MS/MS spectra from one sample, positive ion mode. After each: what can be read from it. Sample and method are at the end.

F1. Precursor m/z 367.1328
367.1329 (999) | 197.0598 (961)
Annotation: Likely formula C25H18O3 ([M+H]+, ion C25H19O3+). Likely class: Benzene and substituted derivatives. It comes off at 1173 s. Collision energy 30.
Ranked candidates for C25H18O3 [M+H]+: bis(4-phenoxyphenyl)methanone, O=C(c1ccc(Oc2ccccc2)cc1)c1ccc(Oc2ccccc2)cc1: 0.46; bis[4-(4-hydroxyphenyl)phenyl]methanone, O=C(c1ccc(-c2ccc(O)cc2)cc1)c1ccc(-c2ccc(O)cc2)cc1: 0.03; other: 0.51
Peak formulas, by exact mass: 197.0598 = C13H9O2+; 367.1329 = precursor

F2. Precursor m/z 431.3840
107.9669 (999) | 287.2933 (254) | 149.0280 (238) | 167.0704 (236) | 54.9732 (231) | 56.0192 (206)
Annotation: Not annotated. It comes off at 1177 s. Collision energy 30.

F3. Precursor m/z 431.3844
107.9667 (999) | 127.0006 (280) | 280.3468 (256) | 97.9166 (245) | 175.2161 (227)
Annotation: Not annotated. It comes off at 1182 s. Collision energy 30.

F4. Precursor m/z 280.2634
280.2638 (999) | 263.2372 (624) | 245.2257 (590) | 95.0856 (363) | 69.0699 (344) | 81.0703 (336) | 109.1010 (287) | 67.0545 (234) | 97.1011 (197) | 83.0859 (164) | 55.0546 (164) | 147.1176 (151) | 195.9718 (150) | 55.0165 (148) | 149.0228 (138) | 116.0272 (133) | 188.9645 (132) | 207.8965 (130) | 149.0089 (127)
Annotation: Ion formula C18H34NO+; adduct and structure open. It comes off at 1174 s. Collision energy 30.
Peak formulas, by exact mass: 55.0546 = C4H7+; 67.0545 = C5H7+; 69.0699 = C5H9+; 81.0703 = C6H9+; 83.0859 = C6H11+; 95.0856 = C7H11+; 97.1011 = C7H13+; 109.1010 = C8H13+; 147.1176 = C11H15+; 245.2257 = C18H29+ (loss of H2O + NH3); 263.2372 = C18H31O+ (loss of NH3); 280.2638 = precursor

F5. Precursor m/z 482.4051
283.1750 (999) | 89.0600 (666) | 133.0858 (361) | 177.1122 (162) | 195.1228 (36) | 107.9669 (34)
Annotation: Likely formula C25H52O7 ([M+NH4]+, ion C25H56NO7+). It comes off at 1193 s. Collision energy 30.
Ranked candidates for C25H52O7 [M+NH4]+: CCCCCCCCCCCCCOCCOCCOCCOCCOCCOCCO: 0.28; CCCCCCCCCCCC(C)OCCOCCOCCOCCOCCOCCO (in silico): 0.06; other: 0.66
Peak formulas, by exact mass: 283.1750 = C12H27O7+

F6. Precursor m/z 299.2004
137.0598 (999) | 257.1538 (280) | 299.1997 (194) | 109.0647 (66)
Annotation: Ion formula C20H27O2+; adduct and structure open. It comes off at 1179 s. Collision energy 30.
Peak formulas, by exact mass: 109.0647 = C7H9O+; 137.0598 = C8H9O2+; 257.1538 = C17H21O2+ (loss of C3H6); 299.1997 = precursor

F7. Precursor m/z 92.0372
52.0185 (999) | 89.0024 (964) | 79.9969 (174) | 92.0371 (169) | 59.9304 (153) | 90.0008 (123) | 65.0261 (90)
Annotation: No confident match or formula. It comes off at 1178 s. Collision energy 30.

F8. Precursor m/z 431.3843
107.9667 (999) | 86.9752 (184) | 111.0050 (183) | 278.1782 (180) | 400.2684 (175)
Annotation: No annotation. It comes off at 1162 s. Collision energy 30.

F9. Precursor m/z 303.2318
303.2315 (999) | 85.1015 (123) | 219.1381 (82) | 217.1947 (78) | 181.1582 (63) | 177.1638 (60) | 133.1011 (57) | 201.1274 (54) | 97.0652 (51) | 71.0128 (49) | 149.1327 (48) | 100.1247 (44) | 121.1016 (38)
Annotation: Ion formula C20H31O2+; adduct and structure open. It comes off at 1169 s. Collision energy 30.
Peak formulas, by exact mass: 71.0128 = C3H3O2+; 85.1015 = C6H13+; 97.0652 = C6H9O+; 121.1016 = C9H13+; 133.1011 = C10H13+; 149.1327 = C11H17+; 177.1638 = C13H21+; 181.1582 = C12H21O+; 201.1274 = C14H17O+; 217.1947 = C16H25+ (loss of C4H6O2); 219.1381 = C14H19O2+ (loss of C6H12); 303.2315 = precursor

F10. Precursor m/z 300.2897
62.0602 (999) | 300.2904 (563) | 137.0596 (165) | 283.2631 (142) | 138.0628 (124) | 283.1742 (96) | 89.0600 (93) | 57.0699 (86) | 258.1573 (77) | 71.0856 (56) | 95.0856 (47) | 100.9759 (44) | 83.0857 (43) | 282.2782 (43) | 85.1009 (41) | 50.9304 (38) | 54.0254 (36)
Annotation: NAE 16:0, C18H37NO2, [M+H]+; N-acylethanolamine by its class-specific fragments. The spectrum gives chain length, not branching or attachment site. It comes off at 1180 s. Collision energy 30.
Peak formulas, by exact mass: 57.0699 = C4H9+; 62.0602 = C2H8NO+; 71.0856 = C5H11+; 83.0857 = C6H11+; 85.1009 = C6H13+; 95.0856 = C7H11+; 283.2631 = C18H35O2+ (loss of NH3); 300.2904 = precursor

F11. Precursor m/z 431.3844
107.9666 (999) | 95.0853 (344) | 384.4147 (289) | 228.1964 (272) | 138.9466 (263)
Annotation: No annotation. It comes off at 1172 s. Collision energy 30.

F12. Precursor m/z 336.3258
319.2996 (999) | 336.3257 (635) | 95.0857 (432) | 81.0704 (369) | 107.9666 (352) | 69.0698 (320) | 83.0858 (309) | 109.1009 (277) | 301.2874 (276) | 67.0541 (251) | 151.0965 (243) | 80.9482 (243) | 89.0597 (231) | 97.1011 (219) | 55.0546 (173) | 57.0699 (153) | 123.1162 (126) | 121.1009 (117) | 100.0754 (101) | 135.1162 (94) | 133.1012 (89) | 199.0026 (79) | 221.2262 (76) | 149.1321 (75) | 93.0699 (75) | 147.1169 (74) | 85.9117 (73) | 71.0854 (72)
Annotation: Ion formula C22H42NO+; adduct and structure open. It comes off at 1171 s. Collision energy 30.
Peak formulas, by exact mass: 55.0546 = C4H7+; 57.0699 = C4H9+; 67.0541 = C5H7+; 69.0698 = C5H9+; 71.0854 = C5H11+; 81.0704 = C6H9+; 83.0858 = C6H11+; 93.0699 = C7H9+; 95.0857 = C7H11+; 97.1011 = C7H13+; 100.0754 = C5H10NO+; 109.1009 = C8H13+; 121.1009 = C9H13+; 123.1162 = C9H15+; 133.1012 = C10H13+; 135.1162 = C10H15+; 147.1169 = C11H15+; 149.1321 = C11H17+; 221.2262 = C16H29+; 319.2996 = C22H39O+ (loss of NH3); 336.3257 = precursor

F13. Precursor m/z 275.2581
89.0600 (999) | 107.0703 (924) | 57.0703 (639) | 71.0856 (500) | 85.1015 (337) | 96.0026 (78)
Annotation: Ion formula C16H35O3+; adduct and structure open. Likely class: Organooxygen compounds. It comes off at 1163 s. Collision energy 30.
Peak formulas, by exact mass: 57.0703 = C4H9+; 71.0856 = C5H11+; 85.1015 = C6H13+; 107.0703 = C4H11O3+

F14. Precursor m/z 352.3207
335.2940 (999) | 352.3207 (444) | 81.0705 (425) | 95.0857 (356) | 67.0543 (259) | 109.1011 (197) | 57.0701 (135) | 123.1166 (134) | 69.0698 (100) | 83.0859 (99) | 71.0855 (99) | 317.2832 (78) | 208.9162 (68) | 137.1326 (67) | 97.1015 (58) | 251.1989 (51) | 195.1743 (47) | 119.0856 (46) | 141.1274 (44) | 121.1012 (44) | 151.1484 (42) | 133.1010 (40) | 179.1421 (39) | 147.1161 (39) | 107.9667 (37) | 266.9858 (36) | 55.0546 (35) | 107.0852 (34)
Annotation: Ion formula C22H42NO2+; adduct and structure open. It comes off at 1192 s. Collision energy 30.
Peak formulas, by exact mass: 57.0701 = C4H9+; 67.0543 = C5H7+; 69.0698 = C5H9+; 71.0855 = C5H11+; 81.0705 = C6H9+; 83.0859 = C6H11+; 95.0857 = C7H11+; 97.1015 = C7H13+; 109.1011 = C8H13+; 119.0856 = C9H11+; 121.1012 = C9H13+; 123.1166 = C9H15+; 133.1010 = C10H13+; 137.1326 = C10H17+; 141.1274 = C9H17O+; 151.1484 = C11H19+; 195.1743 = C13H23O+; 317.2832 = C22H37O+ (loss of H2O + NH3); 335.2940 = C22H39O2+ (loss of NH3); 352.3207 = precursor

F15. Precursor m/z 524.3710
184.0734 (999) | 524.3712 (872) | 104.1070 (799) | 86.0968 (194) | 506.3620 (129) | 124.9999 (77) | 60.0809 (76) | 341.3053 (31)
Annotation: [M+H]+ of LPC 18:0, C26H54NO7P (rule-based lipid annotation). Branching and the place of the chain on the backbone are not determined. It comes off at 1179 s. Collision energy 30.
Peak formulas, by exact mass: 60.0809 = C3H10N+; 86.0968 = C5H12N+; 104.1070 = C5H14NO+; 124.9999 = C2H6O4P+; 184.0734 = C5H15NO4P+; 506.3620 = C26H53NO6P+ (loss of H2O); 524.3712 = precursor

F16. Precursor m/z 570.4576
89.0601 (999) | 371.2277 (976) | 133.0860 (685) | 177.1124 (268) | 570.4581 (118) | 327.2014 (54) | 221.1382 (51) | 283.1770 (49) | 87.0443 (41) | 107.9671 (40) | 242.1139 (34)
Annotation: Likely formula C29H60O9 ([M+NH4]+, ion C29H64NO9+). Likely class: Organooxygen compounds. It comes off at 1188 s. Collision energy 30.
Ranked candidates for C29H60O9 [M+NH4]+: CCCCCCCCCCCC(C)OCCOCCOCCOCCOCCOCCOCCOCCO: 0.26; CCCCCCCCCCCCCOCCOCCOCCOCCOCCOCCOCCOCCO: 0.14; CCCCCCCCCCC(CC)OCCOCCOCCOCCOCCOCCOCCOCCO (in silico): 0.04; CCCCCCC(CCCCCC)OCCOCCOCCOCCOCCOCCOCCOCCO (in silico): 0.03; other: 0.53
Peak formulas, by exact mass: 87.0443 = C4H7O2+; 89.0601 = C4H9O2+; 133.0860 = C6H13O3+; 177.1124 = C8H17O4+; 221.1382 = C10H21O5+; 327.2014 = C14H31O8+; 371.2277 = C16H35O9+; 570.4581 = precursor

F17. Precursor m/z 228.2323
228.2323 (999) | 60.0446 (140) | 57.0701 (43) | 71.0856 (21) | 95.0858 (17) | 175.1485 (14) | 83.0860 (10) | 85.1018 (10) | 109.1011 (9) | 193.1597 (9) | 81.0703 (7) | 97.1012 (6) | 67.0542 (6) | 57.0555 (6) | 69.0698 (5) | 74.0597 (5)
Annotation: Ion formula C14H30NO+; adduct and structure open. It comes off at 1165 s. Collision energy 30.
Ranked candidates for C14H29NO [M+H]+: N-dodecylacetamide, CCCCCCCCCCCCNC(C)=O: 0.13; other: 0.87
Peak formulas, by exact mass: 57.0701 = C4H9+; 60.0446 = C2H6NO+; 67.0542 = C5H7+; 71.0856 = C5H11+; 81.0703 = C6H9+; 83.0860 = C6H11+; 85.1018 = C6H13+; 95.0858 = C7H11+; 97.1012 = C7H13+; 109.1011 = C8H13+; 228.2323 = precursor

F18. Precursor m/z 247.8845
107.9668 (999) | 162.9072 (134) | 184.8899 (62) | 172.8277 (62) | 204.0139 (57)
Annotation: No annotation. It comes off at 1165 s. Collision energy 30.

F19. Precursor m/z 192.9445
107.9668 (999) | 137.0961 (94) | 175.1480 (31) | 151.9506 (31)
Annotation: Unassigned. It comes off at 1163 s. Collision energy 30.

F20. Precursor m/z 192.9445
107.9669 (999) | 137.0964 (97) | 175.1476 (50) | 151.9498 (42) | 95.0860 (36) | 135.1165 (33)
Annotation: Unassigned. It comes off at 1167 s. Collision energy 30.

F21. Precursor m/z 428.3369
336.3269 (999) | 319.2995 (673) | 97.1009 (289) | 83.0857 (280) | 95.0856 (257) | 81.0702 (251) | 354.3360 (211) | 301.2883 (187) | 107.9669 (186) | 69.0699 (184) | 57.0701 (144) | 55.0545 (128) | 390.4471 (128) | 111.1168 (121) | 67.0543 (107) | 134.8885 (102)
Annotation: Ion formula C24H46NO5+; adduct and structure open. It comes off at 1178 s. Collision energy 30.
Peak formulas, by exact mass: 55.0545 = C4H7+; 57.0701 = C4H9+; 67.0543 = C5H7+; 69.0699 = C5H9+; 81.0702 = C6H9+; 83.0857 = C6H11+; 95.0856 = C7H11+; 97.1009 = C7H13+; 111.1168 = C8H15+; 301.2883 = C22H37+; 319.2995 = C22H39O+; 336.3269 = C22H42NO+ (loss of C2H4O4); 354.3360 = C22H44NO2+ (loss of C2H2O3)

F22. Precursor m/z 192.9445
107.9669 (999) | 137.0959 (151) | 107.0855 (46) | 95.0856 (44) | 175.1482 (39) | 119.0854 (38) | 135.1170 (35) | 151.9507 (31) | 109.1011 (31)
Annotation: No annotation. It comes off at 1176 s. Collision energy 30.

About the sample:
Acquired on: Thermo Q Exactive Orbitrap
Sample: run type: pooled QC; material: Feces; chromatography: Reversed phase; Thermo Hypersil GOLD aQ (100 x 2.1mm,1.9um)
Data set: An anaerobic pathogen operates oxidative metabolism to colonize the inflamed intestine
